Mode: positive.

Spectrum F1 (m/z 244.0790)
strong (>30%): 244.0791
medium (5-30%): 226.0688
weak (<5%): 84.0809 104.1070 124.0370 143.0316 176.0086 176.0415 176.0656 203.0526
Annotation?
Ion C8H15NNaO6+, likely [M+Na]+ of C8H15NO6; structure open. Confidence 0.98. RT = 0.3 min.
Assigned peaks: 84.0809: C5H10N+; 104.1070: C5H14NO+; 124.0370: C4H7NNaO2+; 143.0316: C4H8NaO4+; 203.0526: C6H12NaO6+ (loss of C2H3N); 226.0688: C8H13NNaO5+ (loss of H2O); 244.0791: C8H15NNaO6+ (precursor)
Structure candidates for C8H15NO6 [M+Na]+, most likely first: N-Acetyl-D-Mannosamine, CC(=O)NC(C=O)C(O)C(O)C(O)CO, p=0.30; N-acetylglucosamine, CC(=O)NC1C(O)OC(CO)C(O)C1O, p=0.07; not listed, p=0.63

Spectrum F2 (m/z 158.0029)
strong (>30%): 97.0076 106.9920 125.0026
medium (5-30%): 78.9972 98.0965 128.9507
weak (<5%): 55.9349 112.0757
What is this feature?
No annotation. RT = 0.6 min

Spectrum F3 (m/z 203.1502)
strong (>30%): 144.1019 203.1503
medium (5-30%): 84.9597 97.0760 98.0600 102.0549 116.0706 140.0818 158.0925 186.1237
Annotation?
Ion C8H19N4O2+, likely [M+H]+ of C8H18N4O2; structure open. Confidence 0.82. RT = 1.0 min.
Assigned peaks: 97.0760: C5H9N2+; 98.0600: C5H8NO+; 102.0549: C4H8NO2+; 116.0706: C5H10NO2+ (loss of C3H9N3); 140.0818: C6H10N3O+ (loss of C2H9NO); 144.1019: C7H14NO2+ (loss of CH5N3); 158.0925: C6H12N3O2+ (loss of C2H7N); 186.1237: C8H16N3O2+ (loss of NH3); 203.1503: C8H19N4O2+ (precursor)

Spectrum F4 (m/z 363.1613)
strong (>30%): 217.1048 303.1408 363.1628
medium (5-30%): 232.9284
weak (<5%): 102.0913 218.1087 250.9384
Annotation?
Ion C14H28NaO9+, likely [M+Na]+ of C14H28O9; structure open. Confidence 0.90. RT = 1.1 min.
Assigned peaks: 217.1048: C8H18NaO5+; 303.1408: C12H24NaO7+ (loss of C2H4O2); 363.1628: C14H28NaO9+ (precursor)
Structure candidates for C14H28O9 [M+Na]+, most likely first: CC1OC(OCCOCCOCCOCCO)C(O)C(O)C1O (in silico), p=0.14; not listed, p=0.86

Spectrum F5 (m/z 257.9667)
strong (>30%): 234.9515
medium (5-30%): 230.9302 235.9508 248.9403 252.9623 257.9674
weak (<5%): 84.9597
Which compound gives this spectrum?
No annotation. RT = 1.5 min

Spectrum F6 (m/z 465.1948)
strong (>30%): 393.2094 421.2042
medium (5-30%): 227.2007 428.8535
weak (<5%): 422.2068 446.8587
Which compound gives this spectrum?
Ion C18H34NaO12+, likely [M+Na]+ of C18H34O12; structure open. This ion alone may not settle the call. Confidence 0.91. RT = 2.0 min.
Assigned peaks: 227.2007: C14H27O2+; 393.2094: C16H34NaO9+ (loss of C2O3); 421.2042: C17H34NaO10+ (loss of CO2)

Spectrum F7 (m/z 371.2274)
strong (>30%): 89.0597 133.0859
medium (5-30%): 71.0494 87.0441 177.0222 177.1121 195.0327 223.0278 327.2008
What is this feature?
Ion formula C16H35O9+; adduct and structure open. Confidence 0.99. RT = 2.3 min.
Assigned peaks: 71.0494: C4H7O+; 87.0441: C4H7O2+; 89.0597: C4H9O2+; 177.1121: C8H17O4+; 327.2008: C14H31O8+ (loss of C2H4O)

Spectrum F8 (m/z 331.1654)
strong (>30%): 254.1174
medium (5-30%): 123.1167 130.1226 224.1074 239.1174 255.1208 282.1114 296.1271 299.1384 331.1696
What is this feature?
Ion C18H23N2O4+, likely [M+H]+ of C18H22N2O4; structure open. Confidence 0.80. RT = 2.5 min.
Assigned peaks: 123.1167: C9H15+; 130.1226: C7H16NO+; 224.1074: C15H14NO+; 239.1174: C15H15N2O+ (loss of C3H8O3); 254.1174: C16H16NO2+ (loss of C2H7NO2); 282.1114: C17H16NO3+ (loss of CH7NO); 296.1271: C18H18NO3+ (loss of H2O + NH3); 299.1384: C17H19N2O3+ (loss of CH4O)

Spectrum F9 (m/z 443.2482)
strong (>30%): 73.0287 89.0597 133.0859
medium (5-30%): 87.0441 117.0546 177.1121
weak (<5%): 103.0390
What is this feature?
Ion C19H39O11+, likely [M+H]+ of C19H38O11; structure open. Confidence 0.76. RT = 3.0 min.
Assigned peaks: 73.0287: C3H5O2+; 87.0441: C4H7O2+; 89.0597: C4H9O2+; 103.0390: C4H7O3+; 117.0546: C5H9O3+; 177.1121: C8H17O4+
Structure candidates for C19H38O11 [M+H]+, most likely first: O=COCCOCCOCCOCCOCCOCCOCCOCCOCCO (in silico), p=0.17; O=C(O)CCOCCOCCOCCOCCOCCOCCOCCOCCO, p=0.05; not listed, p=0.78

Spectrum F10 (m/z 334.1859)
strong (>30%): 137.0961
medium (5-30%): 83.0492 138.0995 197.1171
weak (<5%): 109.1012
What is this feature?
Ion C15H28NO7+, likely [M+NH4]+ of C15H24O7; structure open. Confidence 0.99. RT = 4.3 min.
Assigned peaks: 83.0492: C5H7O+; 109.1012: C8H13+; 137.0961: C9H13O+; 197.1171: C11H17O3+
Structure candidates for C15H24O7 [M+NH4]+, most likely first: (3,4-diacetyloxy-6-propan-2-yloxan-2-yl)methyl acetate, CC(=O)OCC1OC(C(C)C)CC(OC(C)=O)C1OC(C)=O, p=0.12; CC(=O)OC1OC(C(C)C)C(C)C(OC(C)=O)C1OC(C)=O, p=0.10; CC(=O)OC1C(C)OC(C(C)C)C(OC(C)=O)C1OC(C)=O, p=0.07; [(3R,4S,5S,6S)-4,5-diacetyloxy-6-butyloxan-3-yl] acetate, CCCCC1OCC(OC(C)=O)C(OC(C)=O)C1OC(C)=O, p=0.05; not listed, p=0.66

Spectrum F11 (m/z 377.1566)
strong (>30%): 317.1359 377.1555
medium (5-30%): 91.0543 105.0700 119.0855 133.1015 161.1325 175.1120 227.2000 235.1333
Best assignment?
Ion C18H26NaO7+, likely [M+Na]+ of C18H26O7; structure open. Confidence 0.99. RT = 4.5 min.
Assigned peaks: 91.0543: C7H7+; 105.0700: C8H9+; 119.0855: C9H11+; 161.1325: C12H17+; 175.1120: C12H15O+; 235.1333: C14H19O3+; 317.1359: C16H22NaO5+ (loss of C2H4O2); 377.1555: C18H26NaO7+ (precursor)
Structure candidates for C18H26O7 [M+Na]+, most likely first: CC(=O)OCC(OC(C)=O)C(OC(C)=O)C1CC(C)=C(C)CC1C=O, p=0.33; COC(=O)C=CCCCCC1C(OC(C)=O)CC(OC(C)=O)C1C=O, p=0.03; COC(=O)CC=C(C)C(C)C1C=CC(OC(C)=O)C(COC(C)=O)O1, p=0.03; not listed, p=0.61

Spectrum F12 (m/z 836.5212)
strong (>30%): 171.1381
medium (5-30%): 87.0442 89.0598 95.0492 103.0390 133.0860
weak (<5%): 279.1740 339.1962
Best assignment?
Ion C38H78NO18+, likely [M+NH4]+ of C38H74O18; structure open. Confidence 0.91. RT = 5.4 min.
Assigned peaks: 87.0442: C4H7O2+; 89.0598: C4H9O2+; 95.0492: C6H7O+; 103.0390: C4H7O3+; 171.1381: C10H19O2+; 279.1740: C20H23O+; 339.1962: C22H27O3+
Structure candidates for C38H74O18 [M+NH4]+, most likely first: CCCCCCCC(=O)OCCOCCOCCOCCOCCOCCOCCOCCOCCOCCOCCOCCOCCOCCOCC(=O)O (in silico), p=0.09; CC(C)(C)OC(=O)COCCOCCOCCOCCOCCOCCOCCOCCOCCOCCOCCOCCOCCOCC(=O)OC(C)(C)C, p=0.04; CCCCC(CC)C(=O)OCCOCCOCCOCCOCCOCCOCCOCCOCCOCCOCCOCCOCCOCCOCC(=O)O (in silico), p=0.03; not listed, p=0.84

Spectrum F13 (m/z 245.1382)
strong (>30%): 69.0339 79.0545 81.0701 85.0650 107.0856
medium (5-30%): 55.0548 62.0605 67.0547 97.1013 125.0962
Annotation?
Ion C12H21O5+, likely [M+H]+ of C12H20O5; structure open. Confidence 0.93. RT = 5.7 min.
Assigned peaks: 55.0548: C4H7+; 67.0547: C5H7+; 69.0339: C4H5O+; 79.0545: C6H7+; 81.0701: C6H9+; 85.0650: C5H9O+; 97.1013: C7H13+; 107.0856: C8H11+; 125.0962: C8H13O+

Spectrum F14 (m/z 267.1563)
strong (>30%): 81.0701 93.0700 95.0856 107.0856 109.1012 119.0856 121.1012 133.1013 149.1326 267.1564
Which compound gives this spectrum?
Ion formula C13H24NaO4+; adduct and structure open. This ion alone may not settle the call. Confidence 0.92. RT = 5.7 min.
Assigned peaks: 81.0701: C6H9+; 93.0700: C7H9+; 95.0856: C7H11+; 107.0856: C8H11+; 109.1012: C8H13+; 119.0856: C9H11+; 121.1012: C9H13+; 149.1326: C11H17+; 267.1564: C13H24NaO4+ (precursor)

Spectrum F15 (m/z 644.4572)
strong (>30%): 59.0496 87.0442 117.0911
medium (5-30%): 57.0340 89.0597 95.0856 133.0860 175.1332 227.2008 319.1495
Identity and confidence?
Ion C31H66NO12+, likely [M+NH4]+ of C31H62O12; structure open. Confidence 0.93. RT = 5.9 min.
Assigned peaks: 57.0340: C3H5O+; 59.0496: C3H7O+; 87.0442: C4H7O2+; 89.0597: C4H9O2+; 95.0856: C7H11+; 117.0911: C6H13O2+; 175.1332: C9H19O3+; 227.2008: C14H27O2+

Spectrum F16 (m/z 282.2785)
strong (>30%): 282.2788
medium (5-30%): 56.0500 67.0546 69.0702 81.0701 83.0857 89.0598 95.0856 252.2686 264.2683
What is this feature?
Ion formula C18H36NO+; adduct and structure open. Confidence 1.00. RT = 6.3 min.
Assigned peaks: 56.0500: C3H6N+; 67.0546: C5H7+; 69.0702: C5H9+; 81.0701: C6H9+; 83.0857: C6H11+; 95.0856: C7H11+; 252.2686: C17H34N+ (loss of CH2O); 264.2683: C18H34N+ (loss of H2O); 282.2788: C18H36NO+ (precursor)

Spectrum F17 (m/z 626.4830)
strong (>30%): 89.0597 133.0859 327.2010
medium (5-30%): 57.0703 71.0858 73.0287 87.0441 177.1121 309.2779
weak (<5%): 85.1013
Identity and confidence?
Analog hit: Polidocanol | CCCCCCCCCCCCOCCOCCOCCOCCOCCOCCOCCOCCOCCO | [M+NH4]+ | delta +26.0157 | +C2H2. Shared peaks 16, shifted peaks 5. That gives C32H64O10 ([M+NH4]+). The scaffold is a hypothesis. RT = 6.8 min.
Assigned peaks: 57.0703: C4H9+; 71.0858: C5H11+; 85.1013: C6H13+; 87.0441: C4H7O2+; 89.0597: C4H9O2+; 177.1121: C8H17O4+; 327.2010: C14H31O8+

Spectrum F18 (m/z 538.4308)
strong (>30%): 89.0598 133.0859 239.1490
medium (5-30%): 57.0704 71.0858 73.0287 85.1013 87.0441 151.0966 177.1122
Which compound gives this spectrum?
Ion C28H60NO8+, likely [M+NH4]+ of C28H56O8; structure open. Confidence 0.97. RT = 6.8 min.
Assigned peaks: 57.0704: C4H9+; 71.0858: C5H11+; 73.0287: C3H5O2+; 85.1013: C6H13+; 87.0441: C4H7O2+; 151.0966: C6H15O4+; 239.1490: C10H23O6+

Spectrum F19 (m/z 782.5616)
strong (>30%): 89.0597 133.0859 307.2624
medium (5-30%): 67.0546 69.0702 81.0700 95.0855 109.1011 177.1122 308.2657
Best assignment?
Ion formula C38H81NNaO13+; adduct and structure open. This ion alone may not settle the call. Confidence 0.91. RT = 7.6 min.
Assigned peaks: 67.0546: C5H7+; 69.0702: C5H9+; 81.0700: C6H9+; 89.0597: C4H9O2+; 95.0855: C7H11+; 109.1011: C8H13+; 177.1122: C8H17O4+; 307.2624: C20H35O2+

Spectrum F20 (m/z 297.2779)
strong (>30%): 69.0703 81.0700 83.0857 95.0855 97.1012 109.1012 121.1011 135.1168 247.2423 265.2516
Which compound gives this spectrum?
Ion formula C19H37O2+; adduct and structure open. Confidence 1.00. RT = 7.8 min.
Assigned peaks: 69.0703: C5H9+; 81.0700: C6H9+; 83.0857: C6H11+; 95.0855: C7H11+; 97.1012: C7H13+; 109.1012: C8H13+; 121.1011: C9H13+; 135.1168: C10H15+; 247.2423: C18H31+ (loss of CH6O2); 265.2516: C18H33O+ (loss of CH4O)

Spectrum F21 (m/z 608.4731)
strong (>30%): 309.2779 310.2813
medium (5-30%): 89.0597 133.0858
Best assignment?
Ion C32H66NO9+, likely [M+NH4]+ of C32H62O9; structure open. Confidence 1.00. RT = 8.1 min.
Assigned peaks: 309.2779: C20H37O2+
Structure candidates for C32H62O9 [M+NH4]+, most likely first: CCCCCCCCC=CCCCCCCCC(=O)OCCOCCOCCOCCOCCOCCOCCO (in silico), p=0.17; not listed, p=0.83

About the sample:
Organism: Homo sapiens
Acquired on: Q Exactive
Study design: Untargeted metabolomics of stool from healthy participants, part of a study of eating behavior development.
Extract: ethanol-water (9:1)
Clinical group: healthy
Material: stool
Method: C18 RP-UHPLC, Q Exactive, positive mode
Study: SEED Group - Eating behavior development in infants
